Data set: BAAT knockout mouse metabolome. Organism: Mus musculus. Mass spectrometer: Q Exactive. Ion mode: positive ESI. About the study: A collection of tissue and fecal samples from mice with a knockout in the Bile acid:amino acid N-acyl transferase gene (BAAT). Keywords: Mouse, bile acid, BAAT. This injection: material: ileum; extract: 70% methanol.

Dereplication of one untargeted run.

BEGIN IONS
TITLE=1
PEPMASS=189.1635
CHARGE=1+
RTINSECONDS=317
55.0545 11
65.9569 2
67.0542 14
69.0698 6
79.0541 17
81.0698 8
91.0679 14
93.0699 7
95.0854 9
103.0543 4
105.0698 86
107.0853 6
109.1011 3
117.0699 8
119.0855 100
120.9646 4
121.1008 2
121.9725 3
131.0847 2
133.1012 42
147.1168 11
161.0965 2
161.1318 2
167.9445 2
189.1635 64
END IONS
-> Ion formula C14H21+; adduct and structure open. (p = 1.00).
Annotated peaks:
189.1635 = precursor
147.1168 = C11H15+
133.1012 = C10H13+
119.0855 = C9H11+
117.0699 = C9H9+
107.0853 = C8H11+
105.0698 = C8H9+
95.0854 = C7H11+
93.0699 = C7H9+
81.0698 = C6H9+
79.0541 = C6H7+
69.0698 = C5H9+
67.0542 = C5H7+
55.0545 = C4H7+
Ranked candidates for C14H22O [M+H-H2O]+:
C=CC=CC=CC=CC(O)CCCCC (in silico) 7%
not listed 93%

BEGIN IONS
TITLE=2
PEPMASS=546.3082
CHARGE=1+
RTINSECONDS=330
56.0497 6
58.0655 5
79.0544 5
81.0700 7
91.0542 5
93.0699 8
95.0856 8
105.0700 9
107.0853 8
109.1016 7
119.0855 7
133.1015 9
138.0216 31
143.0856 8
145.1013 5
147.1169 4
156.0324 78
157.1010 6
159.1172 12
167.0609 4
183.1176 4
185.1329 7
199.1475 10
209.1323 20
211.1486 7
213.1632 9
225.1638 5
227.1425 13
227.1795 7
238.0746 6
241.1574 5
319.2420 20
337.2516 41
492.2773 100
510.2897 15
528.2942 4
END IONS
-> C27H48NO8S+; most likely C27H47NO8S as [M+H]+. No structure assigned. Class: Steroids and steroid derivatives. (p = 0.97).
Annotated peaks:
510.2897 = C27H44NO6S+
492.2773 = C27H42NO5S+
337.2516 = C24H33O+
319.2420 = C24H31+
238.0746 = C8H16NO5S+
227.1795 = C17H23+
227.1425 = C16H19O+
225.1638 = C17H21+
213.1632 = C16H21+
211.1486 = C16H19+
209.1323 = C16H17+
199.1475 = C15H19+
185.1329 = C14H17+
159.1172 = C12H15+
157.1010 = C12H13+
156.0324 = C3H10NO4S+
145.1013 = C11H13+
143.0856 = C11H11+
138.0216 = C3H8NO3S+
133.1015 = C10H13+
119.0855 = C9H11+
109.1016 = C8H13+
107.0853 = C8H11+
105.0700 = C8H9+
95.0856 = C7H11+
93.0699 = C7H9+
91.0542 = C7H7+
81.0700 = C6H9+
79.0544 = C6H7+
58.0655 = C3H8N+
56.0497 = C3H6N+
Ranked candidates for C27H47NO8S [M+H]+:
CC(CCC(=O)NC(CO)CS(=O)(=O)O)C1CCC2C3C(O)CC4CC(O)CCC4(C)C3CC(O)C12C 45%
CC(CCC(=O)NCC(O)CS(=O)(=O)O)C1CCC2C3C(O)CC4CC(O)CCC4(C)C3CC(O)C12C (in silico) 7%
not listed 48%

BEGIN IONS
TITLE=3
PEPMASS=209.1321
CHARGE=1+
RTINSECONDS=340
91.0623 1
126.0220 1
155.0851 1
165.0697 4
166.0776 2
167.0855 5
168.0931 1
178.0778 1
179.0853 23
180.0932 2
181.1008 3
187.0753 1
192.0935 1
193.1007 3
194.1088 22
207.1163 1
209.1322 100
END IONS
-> Ion formula C16H17+; adduct and structure open. (p = 0.99).
Annotated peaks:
209.1322 = precursor
194.1088 = C15H14+•
193.1007 = C15H13+
181.1008 = C14H13+
180.0932 = C14H12+•
179.0853 = C14H11+
167.0855 = C13H11+
165.0697 = C13H9+

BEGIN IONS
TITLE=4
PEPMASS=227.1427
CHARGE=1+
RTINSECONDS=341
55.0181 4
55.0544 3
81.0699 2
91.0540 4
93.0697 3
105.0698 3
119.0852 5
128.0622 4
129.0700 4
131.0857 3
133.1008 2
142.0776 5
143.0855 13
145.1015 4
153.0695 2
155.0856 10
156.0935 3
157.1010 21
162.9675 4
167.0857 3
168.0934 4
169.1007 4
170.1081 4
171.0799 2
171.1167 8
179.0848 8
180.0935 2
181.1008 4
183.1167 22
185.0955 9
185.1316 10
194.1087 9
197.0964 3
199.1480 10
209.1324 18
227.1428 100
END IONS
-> Ion formula C16H19O+; adduct and structure open. (p = 1.00).
Annotated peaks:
227.1428 = precursor
209.1324 = C16H17+
199.1480 = C15H19+
197.0964 = C14H13O+
194.1087 = C15H14+•
185.1316 = C14H17+
185.0955 = C13H13O+
183.1167 = C14H15+
181.1008 = C14H13+
180.0935 = C14H12+•
179.0848 = C14H11+
171.1167 = C13H15+
171.0799 = C12H11O+
170.1081 = C13H14+•
169.1007 = C13H13+
168.0934 = C13H12+•
167.0857 = C13H11+
157.1010 = C12H13+
156.0935 = C12H12+•
155.0856 = C12H11+
153.0695 = C12H9+
145.1015 = C11H13+
143.0855 = C11H11+
142.0776 = C11H10+•
133.1008 = C10H13+
131.0857 = C10H11+
129.0700 = C10H9+
128.0622 = C10H8+•
119.0852 = C9H11+
105.0698 = C8H9+
93.0697 = C7H9+
91.0540 = C7H7+
81.0699 = C6H9+
55.0544 = C4H7+
55.0181 = C3H3O+

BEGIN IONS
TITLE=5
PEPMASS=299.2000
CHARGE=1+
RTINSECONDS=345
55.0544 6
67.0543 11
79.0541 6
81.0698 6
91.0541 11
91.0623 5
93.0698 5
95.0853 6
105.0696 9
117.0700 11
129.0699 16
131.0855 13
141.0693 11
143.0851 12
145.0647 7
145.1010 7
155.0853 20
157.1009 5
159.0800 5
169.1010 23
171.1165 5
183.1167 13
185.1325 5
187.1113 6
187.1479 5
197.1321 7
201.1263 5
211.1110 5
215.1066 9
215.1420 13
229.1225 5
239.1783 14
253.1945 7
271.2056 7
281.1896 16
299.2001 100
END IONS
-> Ion formula C20H27O2+; adduct and structure open. (p = 1.00).
Annotated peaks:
299.2001 = precursor
281.1896 = C20H25O+
271.2056 = C19H27O+
253.1945 = C19H25+
239.1783 = C18H23+
229.1225 = C15H17O2+
215.1420 = C15H19O+
215.1066 = C14H15O2+
211.1110 = C15H15O+
201.1263 = C14H17O+
197.1321 = C15H17+
187.1479 = C14H19+
187.1113 = C13H15O+
185.1325 = C14H17+
183.1167 = C14H15+
171.1165 = C13H15+
169.1010 = C13H13+
159.0800 = C11H11O+
157.1009 = C12H13+
155.0853 = C12H11+
145.1010 = C11H13+
145.0647 = C10H9O+
143.0851 = C11H11+
141.0693 = C11H9+
131.0855 = C10H11+
129.0699 = C10H9+
117.0700 = C9H9+
105.0696 = C8H9+
95.0853 = C7H11+
93.0698 = C7H9+
91.0541 = C7H7+
81.0698 = C6H9+
79.0541 = C6H7+
67.0543 = C5H7+
55.0544 = C4H7+

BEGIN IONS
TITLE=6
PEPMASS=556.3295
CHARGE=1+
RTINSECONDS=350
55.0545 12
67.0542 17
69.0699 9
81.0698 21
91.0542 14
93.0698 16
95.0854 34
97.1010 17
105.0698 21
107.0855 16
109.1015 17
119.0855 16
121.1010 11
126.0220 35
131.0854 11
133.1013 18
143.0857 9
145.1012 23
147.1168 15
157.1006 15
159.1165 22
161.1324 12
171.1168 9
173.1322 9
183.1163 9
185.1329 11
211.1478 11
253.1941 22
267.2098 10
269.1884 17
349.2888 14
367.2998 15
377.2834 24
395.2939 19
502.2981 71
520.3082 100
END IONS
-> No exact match. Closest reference: Taurodeoxycholic acid, CC(CCC(=O)NCCS(=O)(=O)O)C1CCC2C3CCC4CC(O)CCC4(C)C3CC(O)C12C ([M+H]+ 500.3040), shifted by +56.0262 (+C3H4O). (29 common, 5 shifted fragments) Formula C29H49NO7S, [M+H]+. The link is tentative.
Annotated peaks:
520.3082 = C29H46NO5S+
395.2939 = C27H39O2+
377.2834 = C27H37O+
211.1478 = C16H19+
185.1329 = C14H17+
173.1322 = C13H17+
171.1168 = C13H15+
161.1324 = C12H17+
159.1165 = C12H15+
157.1006 = C12H13+
147.1168 = C11H15+
145.1012 = C11H13+
143.0857 = C11H11+
133.1013 = C10H13+
131.0854 = C10H11+
126.0220 = C2H8NO3S+
121.1010 = C9H13+
119.0855 = C9H11+
109.1015 = C8H13+
107.0855 = C8H11+
105.0698 = C8H9+
95.0854 = C7H11+
93.0698 = C7H9+
91.0542 = C7H7+
81.0698 = C6H9+
69.0699 = C5H9+
67.0542 = C5H7+
55.0545 = C4H7+

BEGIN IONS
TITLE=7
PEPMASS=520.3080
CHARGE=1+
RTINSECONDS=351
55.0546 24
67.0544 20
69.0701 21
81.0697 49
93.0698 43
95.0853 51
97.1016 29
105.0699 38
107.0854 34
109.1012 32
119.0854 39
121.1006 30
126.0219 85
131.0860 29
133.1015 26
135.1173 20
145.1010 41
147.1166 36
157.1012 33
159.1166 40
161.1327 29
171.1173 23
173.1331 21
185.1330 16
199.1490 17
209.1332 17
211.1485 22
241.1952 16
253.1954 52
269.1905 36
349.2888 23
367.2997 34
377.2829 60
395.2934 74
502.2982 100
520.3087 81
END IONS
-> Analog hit: Taurodeoxycholic acid | CC(CCC(=O)NCCS(=O)(=O)O)C1CCC2C3CCC4CC(O)CCC4(C)C3CC(O)C12C | [M+H-2H2O]+ | delta +56.0262 | +C3H4O. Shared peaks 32, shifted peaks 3. Ion formula C29H46NO5S+. Treat the relationship as a lead only. Possibly an in-source product of 6.
Annotated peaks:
520.3087 = precursor
377.2829 = C27H37O+
269.1905 = C19H25O+
211.1485 = C16H19+
185.1330 = C14H17+
173.1331 = C13H17+
171.1173 = C13H15+
161.1327 = C12H17+
159.1166 = C12H15+
157.1012 = C12H13+
147.1166 = C11H15+
145.1010 = C11H13+
135.1173 = C10H15+
133.1015 = C10H13+
131.0860 = C10H11+
126.0219 = C2H8NO3S+
121.1006 = C9H13+
119.0854 = C9H11+
109.1012 = C8H13+
107.0854 = C8H11+
105.0699 = C8H9+
95.0853 = C7H11+
93.0698 = C7H9+
81.0697 = C6H9+
69.0701 = C5H9+
67.0544 = C5H7+
55.0546 = C4H7+

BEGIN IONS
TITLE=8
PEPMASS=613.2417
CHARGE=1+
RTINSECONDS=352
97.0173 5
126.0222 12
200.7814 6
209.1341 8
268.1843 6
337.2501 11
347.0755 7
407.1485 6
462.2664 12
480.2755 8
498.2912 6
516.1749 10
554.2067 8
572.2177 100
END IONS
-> Unassigned.

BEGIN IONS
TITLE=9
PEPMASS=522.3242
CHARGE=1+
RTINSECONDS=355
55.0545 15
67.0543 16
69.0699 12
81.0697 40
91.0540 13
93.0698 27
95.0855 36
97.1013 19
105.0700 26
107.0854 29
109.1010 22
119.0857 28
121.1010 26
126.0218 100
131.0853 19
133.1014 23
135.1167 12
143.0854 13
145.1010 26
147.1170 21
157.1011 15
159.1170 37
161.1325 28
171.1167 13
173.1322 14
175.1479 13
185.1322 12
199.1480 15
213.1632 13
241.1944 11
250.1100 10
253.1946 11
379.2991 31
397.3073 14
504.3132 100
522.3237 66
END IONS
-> Level 3: related to the [M+H-2H2O]+ ion of (((7a,12b)-7,12-dihydroxy-24-oxocholan-24-yl)amino)ethanesulfonic acid, CC(CCC(=O)NCCS(=O)(=O)O)C1CCC2C3C(O)CC4CCCCC4(C)C3CC(O)C12C, with +C3H6O (+58.0419 Da). (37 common, 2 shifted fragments) That gives C29H48NO5S+. Treat the relationship as a lead only.
Annotated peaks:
522.3237 = precursor
379.2991 = C27H39O+
213.1632 = C16H21+
199.1480 = C15H19+
185.1322 = C14H17+
175.1479 = C13H19+
173.1322 = C13H17+
171.1167 = C13H15+
161.1325 = C12H17+
159.1170 = C12H15+
157.1011 = C12H13+
147.1170 = C11H15+
145.1010 = C11H13+
135.1167 = C10H15+
133.1014 = C10H13+
131.0853 = C10H11+
126.0218 = C2H8NO3S+
121.1010 = C9H13+
119.0857 = C9H11+
109.1010 = C8H13+
107.0854 = C8H11+
105.0700 = C8H9+
95.0855 = C7H11+
93.0698 = C7H9+
91.0540 = C7H7+
81.0697 = C6H9+
69.0699 = C5H9+
67.0543 = C5H7+
55.0545 = C4H7+

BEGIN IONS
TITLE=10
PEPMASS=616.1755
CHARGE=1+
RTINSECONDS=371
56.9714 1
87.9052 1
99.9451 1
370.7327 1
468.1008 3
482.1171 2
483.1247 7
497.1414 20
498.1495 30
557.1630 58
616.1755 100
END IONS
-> No confident match or formula.

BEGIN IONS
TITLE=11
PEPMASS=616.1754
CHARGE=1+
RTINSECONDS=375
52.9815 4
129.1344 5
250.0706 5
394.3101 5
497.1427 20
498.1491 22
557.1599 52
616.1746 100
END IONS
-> No confident match or formula.

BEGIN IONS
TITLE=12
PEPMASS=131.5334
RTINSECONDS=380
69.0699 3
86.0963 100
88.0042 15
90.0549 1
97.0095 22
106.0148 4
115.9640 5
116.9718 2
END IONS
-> No confident match or formula.

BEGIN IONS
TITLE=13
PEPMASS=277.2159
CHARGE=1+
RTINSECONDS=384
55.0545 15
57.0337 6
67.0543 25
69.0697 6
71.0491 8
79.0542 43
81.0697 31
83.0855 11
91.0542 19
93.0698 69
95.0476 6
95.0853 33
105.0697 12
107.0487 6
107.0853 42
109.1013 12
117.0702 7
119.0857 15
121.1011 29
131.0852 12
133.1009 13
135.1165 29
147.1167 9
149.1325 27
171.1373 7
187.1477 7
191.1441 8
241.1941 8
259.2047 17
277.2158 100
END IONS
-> [M+H-H2O]+ of FA 18:3;O, C18H30O3; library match, given at the level the spectrum supports. (fatty acid).
Annotated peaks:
277.2158 = precursor
259.2047 = C18H27O+
241.1941 = C18H25+
149.1325 = C11H17+
147.1167 = C11H15+
135.1165 = C10H15+
133.1009 = C10H13+
131.0852 = C10H11+
121.1011 = C9H13+
119.0857 = C9H11+
117.0702 = C9H9+
109.1013 = C8H13+
107.0853 = C8H11+
107.0487 = C7H7O+
105.0697 = C8H9+
95.0853 = C7H11+
93.0698 = C7H9+
91.0542 = C7H7+
83.0855 = C6H11+
81.0697 = C6H9+
79.0542 = C6H7+
69.0697 = C5H9+
67.0543 = C5H7+
55.0545 = C4H7+

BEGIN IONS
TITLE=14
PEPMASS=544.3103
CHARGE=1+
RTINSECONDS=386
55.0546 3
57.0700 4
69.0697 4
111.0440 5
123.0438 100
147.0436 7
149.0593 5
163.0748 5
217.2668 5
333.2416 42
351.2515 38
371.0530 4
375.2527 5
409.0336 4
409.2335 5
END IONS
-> C27H46NO10+; most likely C27H42O10 as [M+NH4]+. No structure assigned. (p = 0.98).
Annotated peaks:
375.2527 = C23H35O4+
351.2515 = C21H35O4+
333.2416 = C21H33O3+
163.0748 = C10H11O2+
149.0593 = C9H9O2+
147.0436 = C9H7O2+
123.0438 = C7H7O2+
111.0440 = C6H7O2+
69.0697 = C5H9+
Ranked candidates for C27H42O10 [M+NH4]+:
O=C(O)CCCCCCCCCCCCCCc1cc(O)cc(OC2OC(C(=O)O)C(O)C(O)C2O)c1 (in silico) 22%
not listed 78%

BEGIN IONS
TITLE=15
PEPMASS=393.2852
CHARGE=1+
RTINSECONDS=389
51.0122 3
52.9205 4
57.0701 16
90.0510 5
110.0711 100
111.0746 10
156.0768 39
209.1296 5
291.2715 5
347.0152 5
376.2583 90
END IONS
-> Ion formula C21H37N4O3+; adduct and structure open. Class: Carboxylic acids and derivatives. (p = 0.96).
Annotated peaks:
376.2583 = C21H34N3O3+
156.0768 = C6H10N3O2+
110.0711 = C5H8N3+
57.0701 = C4H9+

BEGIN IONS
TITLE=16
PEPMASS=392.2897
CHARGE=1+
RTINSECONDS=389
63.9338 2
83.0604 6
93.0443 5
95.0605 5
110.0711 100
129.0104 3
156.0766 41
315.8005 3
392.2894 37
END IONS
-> C22H38N3O3+; most likely C22H37N3O3 as [M+H]+. No structure assigned. Class: Carboxylic acids and derivatives. (p = 1.00).
Annotated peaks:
392.2894 = precursor
156.0766 = C6H10N3O2+
110.0711 = C5H8N3+
95.0605 = C5H7N2+
93.0443 = C5H5N2+
83.0604 = C4H7N2+

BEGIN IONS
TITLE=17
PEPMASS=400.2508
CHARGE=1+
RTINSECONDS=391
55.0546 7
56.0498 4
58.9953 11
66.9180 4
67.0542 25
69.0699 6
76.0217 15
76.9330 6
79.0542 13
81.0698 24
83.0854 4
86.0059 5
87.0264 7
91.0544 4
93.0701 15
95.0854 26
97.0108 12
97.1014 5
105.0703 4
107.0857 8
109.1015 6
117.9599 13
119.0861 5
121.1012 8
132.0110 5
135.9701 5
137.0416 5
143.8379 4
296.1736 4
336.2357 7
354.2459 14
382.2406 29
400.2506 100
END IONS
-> Ion formula C21H38NO4S+; adduct and structure open. (p = 0.98).
Annotated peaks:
400.2506 = precursor
382.2406 = C21H36NO3S+
354.2459 = C20H36NO2S+
336.2357 = C20H34NOS+
137.0416 = C8H9S+
135.9701 = C2H2NO4S+
132.0110 = C4H6NO2S+
121.1012 = C9H13+
119.0861 = C9H11+
117.9599 = C2NO3S+
109.1015 = C8H13+
107.0857 = C8H11+
105.0703 = C8H9+
97.1014 = C7H13+
97.0108 = C5H5S+
95.0854 = C7H11+
93.0701 = C7H9+
91.0544 = C7H7+
87.0264 = C4H7S+
86.0059 = C3H4NS+
83.0854 = C6H11+
81.0698 = C6H9+
79.0542 = C6H7+
76.0217 = C2H6NS+
69.0699 = C5H9+
67.0542 = C5H7+
58.9953 = C2H3S+
56.0498 = C3H6N+
55.0546 = C4H7+

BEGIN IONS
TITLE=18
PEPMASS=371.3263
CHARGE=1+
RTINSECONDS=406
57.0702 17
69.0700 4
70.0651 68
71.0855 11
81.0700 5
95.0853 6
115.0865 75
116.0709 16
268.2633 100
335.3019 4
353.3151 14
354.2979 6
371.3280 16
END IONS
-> Ion formula C21H43N2O3+; adduct and structure open. Class: Carboxylic acids and derivatives. (p = 1.00).
Annotated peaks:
371.3280 = precursor
353.3151 = C21H41N2O2+
268.2633 = C17H34NO+
116.0709 = C5H10NO2+
115.0865 = C5H11N2O+
95.0853 = C7H11+
81.0700 = C6H9+
71.0855 = C5H11+
70.0651 = C4H8N+
69.0700 = C5H9+
57.0702 = C4H9+
